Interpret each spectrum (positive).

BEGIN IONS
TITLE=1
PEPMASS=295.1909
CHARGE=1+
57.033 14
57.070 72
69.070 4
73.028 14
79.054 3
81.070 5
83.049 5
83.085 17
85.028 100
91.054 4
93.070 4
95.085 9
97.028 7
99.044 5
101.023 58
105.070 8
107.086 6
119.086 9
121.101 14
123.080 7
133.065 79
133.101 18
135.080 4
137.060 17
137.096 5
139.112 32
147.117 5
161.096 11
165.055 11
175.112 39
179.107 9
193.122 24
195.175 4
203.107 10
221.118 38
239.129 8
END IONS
Composition C17H27O4+; not identified further. Estimated probability 0.99. Observed at 9.2 min.
Assigned peaks: 57.033 C3H5O+; 57.070 C4H9+; 69.070 C5H9+; 73.028 C3H5O2+; 81.070 C6H9+; 83.049 C5H7O+; 83.085 C6H11+; 85.028 C4H5O2+; 93.070 C7H9+; 95.085 C7H11+; 97.028 C5H5O2+; 99.044 C5H7O2+; 101.023 C4H5O3+; 105.070 C8H9+; 107.086 C8H11+; 119.086 C9H11+; 121.101 C9H13+; 123.080 C8H11O+; 133.065 C9H9O+; 133.101 C10H13+; 137.060 C8H9O2+; 137.096 C9H13O+; 139.112 C9H15O+; 147.117 C11H15+; 161.096 C11H13O+; 165.055 C9H9O3+; 175.112 C12H15O+; 179.107 C11H15O2+; 193.122 C12H17O2+; 221.118 C13H17O3+ (C4H10O lost)

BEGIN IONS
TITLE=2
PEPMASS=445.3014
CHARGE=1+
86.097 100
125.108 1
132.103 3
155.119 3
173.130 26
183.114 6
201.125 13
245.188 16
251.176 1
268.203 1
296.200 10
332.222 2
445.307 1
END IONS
C21H41N4O6+; most likely C21H40N4O6 as [M+H]+. No structure assigned. Estimated probability 0.97. Observed at 9.2 min.
Assigned peaks: 86.097 C5H12N+; 201.125 C12H15N3+•; 296.200 C20H26NO+

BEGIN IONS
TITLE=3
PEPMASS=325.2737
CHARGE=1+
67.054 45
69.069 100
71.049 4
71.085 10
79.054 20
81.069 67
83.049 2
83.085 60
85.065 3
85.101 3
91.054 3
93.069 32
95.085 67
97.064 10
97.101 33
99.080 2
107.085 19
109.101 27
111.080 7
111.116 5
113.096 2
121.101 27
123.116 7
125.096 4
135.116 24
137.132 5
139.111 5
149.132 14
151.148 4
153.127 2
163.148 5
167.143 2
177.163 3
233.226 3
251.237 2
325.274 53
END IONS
Composition C20H37O3+; not identified further. Estimated probability 1.00. Observed at 9.3 min.
Assigned peaks: 67.054 C5H7+; 69.069 C5H9+; 71.085 C5H11+; 79.054 C6H7+; 81.069 C6H9+; 83.085 C6H11+; 93.069 C7H9+; 95.085 C7H11+; 97.064 C6H9O+; 97.101 C7H13+; 107.085 C8H11+; 109.101 C8H13+; 111.080 C7H11O+; 111.116 C8H15+; 121.101 C9H13+; 123.116 C9H15+; 135.116 C10H15+; 137.132 C10H17+; 139.111 C9H15O+; 149.132 C11H17+; 163.148 C12H19+; 325.274 precursor

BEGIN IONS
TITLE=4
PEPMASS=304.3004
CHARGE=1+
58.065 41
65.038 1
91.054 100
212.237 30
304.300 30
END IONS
[M]+ of C21H38N: Benzododecinium, CCCCCCCCCCCC[N+](C)(C)Cc1ccccc1, or an isomer much like it. Class: Benzene and substituted derivatives. Estimated probability 0.97. Observed at 9.4 min.
Assigned peaks: 58.065 C3H8N+; 91.054 C7H7+; 212.237 C14H30N+ (C7H8 lost); 304.300 precursor
Possible structures for C21H38N [M]+ (probability): Benzododecinium, CCCCCCCCCCCC[N+](C)(C)Cc1ccccc1 (0.97); none of these (0.03)

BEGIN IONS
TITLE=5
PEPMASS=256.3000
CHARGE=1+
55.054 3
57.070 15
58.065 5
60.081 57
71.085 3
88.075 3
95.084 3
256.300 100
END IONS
Tentative: Trimethyltetradecylammonium (C17H38N, [M]+), CCCCCCCCCCCCCC[N+](C)(C)C, or a close isomer. Chain isomers are possible. Observed at 9.4 min.
Assigned peaks: 55.054 C4H7+; 57.070 C4H9+; 58.065 C3H8N+; 60.081 C3H10N+; 71.085 C5H11+; 256.300 precursor

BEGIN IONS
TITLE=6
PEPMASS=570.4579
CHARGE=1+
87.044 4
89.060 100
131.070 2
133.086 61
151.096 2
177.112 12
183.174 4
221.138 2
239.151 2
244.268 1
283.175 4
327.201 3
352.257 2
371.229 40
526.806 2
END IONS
C29H64NO9+; most likely C29H60O9 as [M+NH4]+. No structure assigned. Estimated probability 0.96. Observed at 9.4 min.
Assigned peaks: 89.060 C4H9O2+; 133.086 C6H13O3+; 177.112 C8H17O4+
Possible structures for C29H60O9 [M+NH4]+ (probability): CCCCCCCCCCCC(C)OCCOCCOCCOCCOCCOCCOCCOCCO (0.26); CCCCCCCCCCCCCOCCOCCOCCOCCOCCOCCOCCOCCO (0.14); CCCCCCCCCCC(CC)OCCOCCOCCOCCOCCOCCOCCOCCO (in silico) (0.04); CCCCCCC(CCCCCC)OCCOCCOCCOCCOCCOCCOCCOCCO (in silico) (0.03); none of these (0.53)

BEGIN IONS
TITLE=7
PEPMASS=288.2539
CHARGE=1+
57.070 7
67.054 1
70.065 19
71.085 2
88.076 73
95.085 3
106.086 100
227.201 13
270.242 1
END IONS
[M+H]+ of Lauryl diethanolamide (C16H33NO3); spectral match. CCCCCCCCCCCC(=O)N(CCO)CCO Chain, branch and double-bond positions are not determined. Observed at 9.4 min.
Assigned peaks: 57.070 C4H9+; 67.054 C5H7+; 70.065 C4H8N+; 71.085 C5H11+; 88.076 C4H10NO+; 95.085 C7H11+; 106.086 C4H12NO2+; 227.201 C14H27O2+ (C2H7NO lost); 270.242 C16H32NO2+ (H2O lost)

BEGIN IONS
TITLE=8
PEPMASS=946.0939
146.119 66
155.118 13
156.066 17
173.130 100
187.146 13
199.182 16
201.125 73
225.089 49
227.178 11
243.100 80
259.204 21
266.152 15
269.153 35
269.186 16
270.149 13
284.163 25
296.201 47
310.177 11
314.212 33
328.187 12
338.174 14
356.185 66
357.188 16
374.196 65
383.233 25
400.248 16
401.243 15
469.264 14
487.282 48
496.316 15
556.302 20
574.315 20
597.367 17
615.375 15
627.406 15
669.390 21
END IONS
No annotation. Observed at 9.6 min.

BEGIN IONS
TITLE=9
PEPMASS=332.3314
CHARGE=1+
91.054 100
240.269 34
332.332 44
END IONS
[M]+ of C23H42N: Benzyl-dimethyl-tetradecylammonium, CCCCCCCCCCCCCC[N+](C)(C)Cc1ccccc1, or an isomer much like it. Estimated probability 0.97. Observed at 9.7 min.
Assigned peaks: 91.054 C7H7+; 240.269 C16H34N+ (C7H8 lost); 332.332 precursor
Possible structures for C23H42N [M]+ (probability): Benzyl-dimethyl-tetradecylammonium, CCCCCCCCCCCCCC[N+](C)(C)Cc1ccccc1 (0.97); none of these (0.03)

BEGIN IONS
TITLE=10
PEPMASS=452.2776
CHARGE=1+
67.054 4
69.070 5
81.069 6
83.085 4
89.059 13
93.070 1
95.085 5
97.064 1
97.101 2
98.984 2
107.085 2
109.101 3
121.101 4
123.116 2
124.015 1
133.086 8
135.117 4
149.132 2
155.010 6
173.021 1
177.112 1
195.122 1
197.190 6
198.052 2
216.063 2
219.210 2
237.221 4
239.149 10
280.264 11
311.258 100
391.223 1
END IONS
lysophosphatidylethanolamine; LPE 16:1; C21H42NO7P; [M+H]+. Double-bond position and branching are not determined. Observed at 9.8 min.
Assigned peaks: 69.070 C5H9+; 81.069 C6H9+; 83.085 C6H11+; 89.059 C4H9O2+; 95.085 C7H11+; 133.086 C6H13O3+; 155.010 C3H8O5P+; 197.190 C13H25O+; 280.264 C18H34NO+; 311.258 C19H35O3+

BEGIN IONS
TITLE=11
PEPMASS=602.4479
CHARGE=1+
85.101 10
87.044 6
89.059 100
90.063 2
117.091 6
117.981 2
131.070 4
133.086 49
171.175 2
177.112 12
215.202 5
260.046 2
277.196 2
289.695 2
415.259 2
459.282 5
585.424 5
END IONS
Level 3: related to the [M+NH4]+ ion of Polidocanol, CCCCCCCCCCCCOCCOCCOCCOCCOCCOCCOCCOCCOCCO, with +O -CH2 (+1.9793 Da). Ion C29H64NO11+, neutral C29H60O11. The link is tentative. Observed at 9.8 min.
Assigned peaks: 85.101 C6H13+; 87.044 C4H7O2+; 89.059 C4H9O2+; 117.091 C6H13O2+; 131.070 C6H11O3+; 133.086 C6H13O3+; 177.112 C8H17O4+

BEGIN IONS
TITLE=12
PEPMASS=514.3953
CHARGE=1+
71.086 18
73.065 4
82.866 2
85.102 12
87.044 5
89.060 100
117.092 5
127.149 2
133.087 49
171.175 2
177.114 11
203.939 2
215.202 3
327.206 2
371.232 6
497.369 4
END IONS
C25H56NO9+; most likely C25H52O9 as [M+NH4]+. No structure assigned. Estimated probability 0.95. Observed at 9.8 min.
Assigned peaks: 71.086 C5H11+; 73.065 C4H9O+; 85.102 C6H13+; 87.044 C4H7O2+; 89.060 C4H9O2+; 117.092 C6H13O2+; 133.087 C6H13O3+; 177.114 C11H15NO+•
Possible structures for C25H52O9 [M+NH4]+ (probability): CCCCCCCCCOCCOCCOCCOCCOCCOCCOCCOCCO (0.46); CC(C)CCCCCCOCCOCCOCCOCCOCCOCCOCCOCCO (in silico) (0.03); none of these (0.51)

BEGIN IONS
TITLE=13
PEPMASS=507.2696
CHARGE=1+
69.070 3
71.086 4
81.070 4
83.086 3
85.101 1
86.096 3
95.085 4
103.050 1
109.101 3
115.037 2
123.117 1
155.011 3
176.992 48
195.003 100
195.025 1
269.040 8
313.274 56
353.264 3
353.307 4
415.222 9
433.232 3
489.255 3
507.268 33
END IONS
[M+Na]+ of LPG 16:0, C22H45O9P. Estimated probability 0.93. Observed at 9.9 min.
Assigned peaks: 81.070 C6H9+; 95.085 C7H11+; 176.992 C3H7NaO5P+; 195.003 C3H9NaO6P+; 269.040 C6H15NaO8P+; 313.274 C19H37O3+; 415.222 C19H37NaO6P+ (C3H8O3 lost); 507.268 precursor

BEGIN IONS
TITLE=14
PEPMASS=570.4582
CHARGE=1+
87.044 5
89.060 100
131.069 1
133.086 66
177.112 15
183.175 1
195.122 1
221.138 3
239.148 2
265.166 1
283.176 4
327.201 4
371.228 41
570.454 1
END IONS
C29H64NO9+; most likely C29H60O9 as [M+NH4]+. No structure assigned. Estimated probability 0.96. Observed at 10.1 min.
Assigned peaks: 87.044 C4H7O2+; 89.060 C4H9O2+; 133.086 C6H13O3+; 177.112 C8H17O4+; 283.176 C12H27O7+; 327.201 C14H31O8+; 371.228 C16H35O9+; 570.454 precursor
Possible structures for C29H60O9 [M+NH4]+ (probability): CCCCCCCCCCCC(C)OCCOCCOCCOCCOCCOCCOCCOCCO (0.26); CCCCCCCCCCCCCOCCOCCOCCOCCOCCOCCOCCOCCO (0.14); CCCCCCCCCCC(CC)OCCOCCOCCOCCOCCOCCOCCOCCO (in silico) (0.04); CCCCCCC(CCCCCC)OCCOCCOCCOCCOCCOCCOCCOCCO (in silico) (0.03); none of these (0.53)

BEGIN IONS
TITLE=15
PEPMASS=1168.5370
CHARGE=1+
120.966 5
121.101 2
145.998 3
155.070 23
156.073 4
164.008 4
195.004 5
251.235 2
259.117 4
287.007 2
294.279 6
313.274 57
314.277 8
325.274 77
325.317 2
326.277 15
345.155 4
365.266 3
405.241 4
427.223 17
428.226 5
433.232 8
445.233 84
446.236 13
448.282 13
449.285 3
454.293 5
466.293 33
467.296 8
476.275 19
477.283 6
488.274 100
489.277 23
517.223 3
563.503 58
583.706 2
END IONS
Not annotated. Observed at 10.1 min.

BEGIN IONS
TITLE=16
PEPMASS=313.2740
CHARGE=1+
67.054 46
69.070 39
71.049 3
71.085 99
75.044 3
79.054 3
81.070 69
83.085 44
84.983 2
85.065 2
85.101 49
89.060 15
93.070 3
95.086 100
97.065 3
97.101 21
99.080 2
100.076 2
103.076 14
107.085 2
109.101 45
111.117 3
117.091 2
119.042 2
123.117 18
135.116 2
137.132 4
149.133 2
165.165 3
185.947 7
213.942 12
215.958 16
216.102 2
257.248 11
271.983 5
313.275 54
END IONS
Composition C19H37O3+; not identified further. Estimated probability 1.00. Observed at 10.1 min.
Assigned peaks: 67.054 C5H7+; 69.070 C5H9+; 71.085 C5H11+; 81.070 C6H9+; 83.085 C6H11+; 85.101 C6H13+; 95.086 C7H11+; 97.101 C7H13+; 103.076 C5H11O2+; 109.101 C8H13+; 123.117 C9H15+; 137.132 C10H17+; 257.248 C16H33O2+ (C3H4O lost); 313.275 precursor

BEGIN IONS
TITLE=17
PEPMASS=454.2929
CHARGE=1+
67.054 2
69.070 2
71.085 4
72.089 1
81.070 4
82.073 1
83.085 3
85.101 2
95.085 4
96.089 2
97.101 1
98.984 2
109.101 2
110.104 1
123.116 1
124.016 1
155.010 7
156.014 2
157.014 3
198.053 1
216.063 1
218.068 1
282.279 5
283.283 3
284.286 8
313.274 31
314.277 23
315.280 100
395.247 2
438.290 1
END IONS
LPE 16:0, C21H44NO7P, [M+H]+; lysophosphatidylethanolamine by its class-specific fragments. Observed at 10.3 min.
Assigned peaks: 71.085 C5H11+; 95.085 C7H11+; 155.010 C3H8O5P+; 282.279 C18H36NO+; 313.274 C19H37O3+

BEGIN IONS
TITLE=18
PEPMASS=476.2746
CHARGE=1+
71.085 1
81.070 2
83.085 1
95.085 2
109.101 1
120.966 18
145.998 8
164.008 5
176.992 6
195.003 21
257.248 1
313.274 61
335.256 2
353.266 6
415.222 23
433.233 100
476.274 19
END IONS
LPE 16:0, C21H44NO7P, [M+Na]+ (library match). Observed at 10.3 min.
Assigned peaks: 83.085 C6H11+; 145.998 C2H6NNaO3P+; 164.008 C2H8NNaO4P+; 176.992 C3H7NaO5P+; 195.003 C3H9NaO6P+; 313.274 C19H37O3+; 335.256 C19H36NaO3+; 353.266 C19H38NaO4+; 415.222 C19H37NaO6P+ (C2H7NO lost); 433.233 C19H39NaO7P+ (C2H5N lost); 476.274 precursor

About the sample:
Sample origin: Burkholderia
Instrument: Orbitrap ID-X
Study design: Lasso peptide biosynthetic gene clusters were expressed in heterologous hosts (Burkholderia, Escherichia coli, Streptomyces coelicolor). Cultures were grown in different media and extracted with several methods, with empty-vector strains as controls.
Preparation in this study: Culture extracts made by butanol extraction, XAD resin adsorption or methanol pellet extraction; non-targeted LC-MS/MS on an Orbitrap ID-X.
Extract: methanol pellet extraction
Method: Orbitrap ID-X LC-MS/MS
Dataset: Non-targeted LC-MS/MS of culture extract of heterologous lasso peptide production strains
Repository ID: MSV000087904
